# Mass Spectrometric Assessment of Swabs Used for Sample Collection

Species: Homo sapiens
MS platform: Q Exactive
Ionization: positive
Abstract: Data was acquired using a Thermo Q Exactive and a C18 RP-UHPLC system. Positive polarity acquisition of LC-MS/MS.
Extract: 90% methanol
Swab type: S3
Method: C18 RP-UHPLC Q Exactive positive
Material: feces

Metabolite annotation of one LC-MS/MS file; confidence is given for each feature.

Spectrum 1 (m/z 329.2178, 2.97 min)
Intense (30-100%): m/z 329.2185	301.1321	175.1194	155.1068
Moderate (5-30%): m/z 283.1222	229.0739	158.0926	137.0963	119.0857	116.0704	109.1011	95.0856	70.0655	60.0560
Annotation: C15H29N4O4+; most likely C15H28N4O4 as [M+H]+. No structure assigned.

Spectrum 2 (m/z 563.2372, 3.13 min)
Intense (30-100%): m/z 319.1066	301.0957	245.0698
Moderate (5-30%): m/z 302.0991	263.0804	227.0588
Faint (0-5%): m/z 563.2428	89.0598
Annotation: Unknown.

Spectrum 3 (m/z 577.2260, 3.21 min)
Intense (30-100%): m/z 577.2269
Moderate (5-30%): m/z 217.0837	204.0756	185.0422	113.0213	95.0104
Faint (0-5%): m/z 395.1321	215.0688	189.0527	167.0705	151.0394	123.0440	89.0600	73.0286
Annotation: C27H38NaO12+; most likely C27H38O12 as [M+Na]+. No structure assigned.

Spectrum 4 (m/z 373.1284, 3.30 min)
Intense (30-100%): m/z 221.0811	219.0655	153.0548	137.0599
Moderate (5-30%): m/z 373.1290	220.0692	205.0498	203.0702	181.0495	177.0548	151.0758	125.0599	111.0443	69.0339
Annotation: Composition C20H21O7+; not identified further.

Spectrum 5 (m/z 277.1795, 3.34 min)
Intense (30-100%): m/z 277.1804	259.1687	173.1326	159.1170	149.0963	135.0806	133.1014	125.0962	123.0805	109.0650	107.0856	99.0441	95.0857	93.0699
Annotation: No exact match. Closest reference: 7alpha-Hydroxydehydrocostus lactone, C=C1CCC2(O)C(=C)C(=O)OC2C2C(=C)CCC12 ([M+H]+ 247.1329), shifted by +30.0470 (+C2H6). That gives C17H24O3 ([M+H]+). The formula is firmer than the structure.

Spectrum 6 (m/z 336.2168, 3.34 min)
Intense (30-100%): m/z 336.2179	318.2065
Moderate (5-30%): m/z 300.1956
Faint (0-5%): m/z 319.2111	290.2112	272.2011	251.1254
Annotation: C19H30NO4+; most likely C19H29NO4 as [M+H]+. No structure assigned.
Structure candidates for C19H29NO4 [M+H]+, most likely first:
Cinnabaramide A, CCCCCCC1C(=O)NC2(C(O)C3C=CCCC3)C(=O)OC12C, p=28%
something else, p=72%

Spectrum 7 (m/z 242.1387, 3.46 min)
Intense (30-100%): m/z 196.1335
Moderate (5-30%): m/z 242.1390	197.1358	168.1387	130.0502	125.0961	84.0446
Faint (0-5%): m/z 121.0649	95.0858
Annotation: C12H20NO4+; most likely C12H19NO4 as [M+H]+. No structure assigned.

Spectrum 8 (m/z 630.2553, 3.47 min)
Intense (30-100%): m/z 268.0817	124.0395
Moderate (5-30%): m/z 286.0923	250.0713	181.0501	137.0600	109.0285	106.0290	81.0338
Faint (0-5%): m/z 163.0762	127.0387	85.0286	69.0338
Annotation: Composition C32H40NO12+; not identified further.

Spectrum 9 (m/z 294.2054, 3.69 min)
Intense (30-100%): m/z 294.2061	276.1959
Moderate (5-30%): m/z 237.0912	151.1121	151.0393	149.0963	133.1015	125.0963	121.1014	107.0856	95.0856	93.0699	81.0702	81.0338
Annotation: Composition C17H28NO3+; not identified further.

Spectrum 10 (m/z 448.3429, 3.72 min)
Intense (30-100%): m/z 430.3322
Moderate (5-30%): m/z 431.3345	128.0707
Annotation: Composition C27H46NO4+; not identified further.

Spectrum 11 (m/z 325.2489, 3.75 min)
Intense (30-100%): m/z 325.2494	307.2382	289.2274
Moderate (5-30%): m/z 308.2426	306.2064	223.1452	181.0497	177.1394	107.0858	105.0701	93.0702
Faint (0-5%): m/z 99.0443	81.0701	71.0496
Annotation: C18H33N2O3+; most likely C18H32N2O3 as [M+H]+. No structure assigned.

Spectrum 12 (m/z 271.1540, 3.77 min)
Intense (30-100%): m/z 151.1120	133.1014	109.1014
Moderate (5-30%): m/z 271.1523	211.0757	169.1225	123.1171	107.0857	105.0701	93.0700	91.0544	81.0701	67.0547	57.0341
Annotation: Composition C14H23O5+; not identified further.

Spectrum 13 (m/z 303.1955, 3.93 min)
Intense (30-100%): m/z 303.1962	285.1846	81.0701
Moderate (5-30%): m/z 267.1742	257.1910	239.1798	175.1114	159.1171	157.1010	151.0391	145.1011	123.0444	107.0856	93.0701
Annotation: Composition C19H27O3+; not identified further.

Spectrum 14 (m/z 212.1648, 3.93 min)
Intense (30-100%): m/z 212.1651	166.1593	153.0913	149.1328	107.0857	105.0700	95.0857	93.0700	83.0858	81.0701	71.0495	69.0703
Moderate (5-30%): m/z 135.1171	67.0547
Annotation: Composition C12H22NO2+; not identified further.

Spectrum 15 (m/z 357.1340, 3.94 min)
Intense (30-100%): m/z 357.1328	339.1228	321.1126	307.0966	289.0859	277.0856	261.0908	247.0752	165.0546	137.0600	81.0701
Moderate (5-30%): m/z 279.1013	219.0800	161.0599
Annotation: Composition C20H21O6+; not identified further.
Structure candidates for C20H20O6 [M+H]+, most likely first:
Balanophonin, COc1cc(C2Oc3c(OC)cc(C=CC=O)cc3C2CO)ccc1O, p=9%
COc1cc2c(cc1O)-c1c(OC)cc(C=CC=O)cc1C(CO)C2O, p=3%
something else, p=88%

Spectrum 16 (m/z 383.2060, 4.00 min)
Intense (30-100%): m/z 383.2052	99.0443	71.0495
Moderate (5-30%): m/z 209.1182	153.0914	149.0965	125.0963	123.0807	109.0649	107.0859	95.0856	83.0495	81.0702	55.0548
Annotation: Tentative composition C20H31O7+. This ion alone may not settle the call.

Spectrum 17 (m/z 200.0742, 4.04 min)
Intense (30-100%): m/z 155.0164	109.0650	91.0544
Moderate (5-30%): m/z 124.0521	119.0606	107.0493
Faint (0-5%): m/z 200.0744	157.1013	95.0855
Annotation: Composition C9H14NO2S+; not identified further. Class: Benzene and substituted derivatives.

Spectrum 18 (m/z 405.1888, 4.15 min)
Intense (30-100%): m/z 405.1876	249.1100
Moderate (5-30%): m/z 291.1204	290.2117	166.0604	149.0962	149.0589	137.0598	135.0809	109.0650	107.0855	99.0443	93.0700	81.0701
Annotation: C20H30NaO7+; most likely C20H30O7 as [M+Na]+. No structure assigned.
Structure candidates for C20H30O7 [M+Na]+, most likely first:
Botcinin I, CCCCC(=O)C=CC(=O)OC1C(C)OC2(C)C(O)C(C)C(=O)OC2C1C, p=24%
something else, p=76%

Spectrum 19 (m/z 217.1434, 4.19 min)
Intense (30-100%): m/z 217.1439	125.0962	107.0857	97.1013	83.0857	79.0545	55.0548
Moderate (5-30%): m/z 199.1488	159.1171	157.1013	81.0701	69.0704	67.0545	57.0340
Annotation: Composition C11H21O4+; not identified further.

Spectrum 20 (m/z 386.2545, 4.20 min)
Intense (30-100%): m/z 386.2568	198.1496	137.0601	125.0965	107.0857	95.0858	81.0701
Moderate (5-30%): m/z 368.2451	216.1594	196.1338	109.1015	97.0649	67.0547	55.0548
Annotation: Unknown.

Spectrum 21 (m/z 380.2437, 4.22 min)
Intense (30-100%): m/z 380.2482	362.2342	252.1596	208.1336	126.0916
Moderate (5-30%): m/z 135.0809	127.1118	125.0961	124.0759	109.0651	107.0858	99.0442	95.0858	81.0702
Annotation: No annotation.

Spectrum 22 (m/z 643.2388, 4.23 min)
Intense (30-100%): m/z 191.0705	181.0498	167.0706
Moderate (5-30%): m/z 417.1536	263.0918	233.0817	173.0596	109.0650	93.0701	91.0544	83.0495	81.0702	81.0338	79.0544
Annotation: C33H39O13+; most likely C33H38O13 as [M+H]+. No structure assigned.

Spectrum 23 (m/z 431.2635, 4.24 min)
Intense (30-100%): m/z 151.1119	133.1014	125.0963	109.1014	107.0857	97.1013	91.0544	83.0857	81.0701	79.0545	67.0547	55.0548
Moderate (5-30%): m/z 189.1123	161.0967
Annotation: C22H39O8+; most likely C22H38O8 as [M+H]+. No structure assigned.

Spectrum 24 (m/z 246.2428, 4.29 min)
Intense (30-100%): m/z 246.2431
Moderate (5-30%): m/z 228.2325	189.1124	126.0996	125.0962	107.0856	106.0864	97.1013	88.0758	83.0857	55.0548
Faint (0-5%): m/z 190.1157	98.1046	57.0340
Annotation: Composition C14H32NO2+; not identified further.

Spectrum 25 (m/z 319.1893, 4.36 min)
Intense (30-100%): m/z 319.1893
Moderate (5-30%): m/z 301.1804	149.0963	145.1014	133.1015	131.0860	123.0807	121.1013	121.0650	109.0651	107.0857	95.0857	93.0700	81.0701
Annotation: Composition C19H27O4+; not identified further.

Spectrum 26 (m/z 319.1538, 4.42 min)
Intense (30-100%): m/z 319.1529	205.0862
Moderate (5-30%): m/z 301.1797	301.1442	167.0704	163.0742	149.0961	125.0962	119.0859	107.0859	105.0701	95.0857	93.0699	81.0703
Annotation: Composition C18H23O5+; not identified further.

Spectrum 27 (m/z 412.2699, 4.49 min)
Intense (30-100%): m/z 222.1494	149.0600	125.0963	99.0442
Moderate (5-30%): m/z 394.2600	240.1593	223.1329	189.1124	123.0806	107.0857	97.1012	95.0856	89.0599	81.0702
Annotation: Tentative composition C22H38NO6+.

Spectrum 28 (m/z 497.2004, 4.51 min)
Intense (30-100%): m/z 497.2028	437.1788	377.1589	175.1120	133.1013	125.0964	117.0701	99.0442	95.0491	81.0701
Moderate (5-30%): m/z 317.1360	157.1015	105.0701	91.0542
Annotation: C22H34NaO11+; most likely C22H34O11 as [M+Na]+. No structure assigned.

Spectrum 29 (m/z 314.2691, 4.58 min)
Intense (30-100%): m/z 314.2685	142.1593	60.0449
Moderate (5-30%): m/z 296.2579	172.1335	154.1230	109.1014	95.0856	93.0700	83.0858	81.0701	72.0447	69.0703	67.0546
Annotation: Composition C18H36NO3+; not identified further.

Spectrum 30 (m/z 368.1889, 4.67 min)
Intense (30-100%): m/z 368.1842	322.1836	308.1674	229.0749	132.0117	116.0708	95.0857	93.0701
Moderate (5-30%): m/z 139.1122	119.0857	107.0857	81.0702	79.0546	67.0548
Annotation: Unknown.

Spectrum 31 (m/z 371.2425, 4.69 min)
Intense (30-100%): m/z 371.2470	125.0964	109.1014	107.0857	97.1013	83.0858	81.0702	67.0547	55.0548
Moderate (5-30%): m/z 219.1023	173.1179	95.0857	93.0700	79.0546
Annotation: C20H35O6+; most likely C20H34O6 as [M+H]+. No structure assigned.

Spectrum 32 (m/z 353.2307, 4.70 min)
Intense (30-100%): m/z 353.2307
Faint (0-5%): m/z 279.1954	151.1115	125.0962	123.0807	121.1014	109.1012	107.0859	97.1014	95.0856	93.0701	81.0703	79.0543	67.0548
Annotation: Composition C20H33O5+; not identified further.

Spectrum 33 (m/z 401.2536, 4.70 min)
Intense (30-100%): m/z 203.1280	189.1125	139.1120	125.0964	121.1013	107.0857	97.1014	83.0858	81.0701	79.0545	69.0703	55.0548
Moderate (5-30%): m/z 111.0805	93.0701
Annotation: C21H37O7+; most likely C21H36O7 as [M+H]+. No structure assigned.
Structure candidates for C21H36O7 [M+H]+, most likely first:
Bonactin, CCC(O)CC1CCC(C(C)C(=O)OC(C)CC2CCC(C(C)C(=O)O)O2)O1, p=10%
something else, p=90%
